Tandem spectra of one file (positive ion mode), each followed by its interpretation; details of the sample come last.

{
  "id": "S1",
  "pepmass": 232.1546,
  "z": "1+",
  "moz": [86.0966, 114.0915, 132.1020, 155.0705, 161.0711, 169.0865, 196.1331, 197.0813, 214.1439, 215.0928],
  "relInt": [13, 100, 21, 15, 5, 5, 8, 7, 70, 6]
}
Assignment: Ion formula C11H22NO4+; adduct and structure open. (p = 1.00). Retention 194 s.
Peaks:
  214.1439: C11H20NO3+
  196.1331: C11H18NO2+
  169.0865: C9H13O3+
  155.0705: C8H11O3+
  132.1020: C6H14NO2+
  114.0915: C6H12NO+
  86.0966: C5H12N+

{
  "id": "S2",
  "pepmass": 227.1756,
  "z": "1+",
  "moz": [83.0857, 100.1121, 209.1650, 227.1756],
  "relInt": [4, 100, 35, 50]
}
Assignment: Ion formula C12H23N2O2+; adduct and structure open. (p = 1.00). Retention 195 s.
Peaks:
  227.1756: precursor
  209.1650: C12H21N2O+
  100.1121: C6H14N+

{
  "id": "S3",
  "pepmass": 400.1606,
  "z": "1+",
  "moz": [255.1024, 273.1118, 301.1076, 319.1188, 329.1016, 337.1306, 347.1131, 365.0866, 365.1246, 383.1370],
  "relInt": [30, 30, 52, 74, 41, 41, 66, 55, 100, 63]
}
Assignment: Likely formula C18H22O9 ([M+NH4]+, ion C18H26NO9+). (p = 0.99). Retention 194 s.
Peaks:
  365.1246: C18H21O8+
  347.1131: C18H19O7+
  329.1016: C18H17O6+
  319.1188: C17H19O6+
  301.1076: C17H17O5+
  273.1118: C16H17O4+
  255.1024: C16H15O3+

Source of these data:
Source given for the study: environmental samples
Acquired on: Q Exactive
Sample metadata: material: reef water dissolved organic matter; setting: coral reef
Project: Moorea2021 Diel PearlJam Recharge
Tags: Coral reefs, DOM
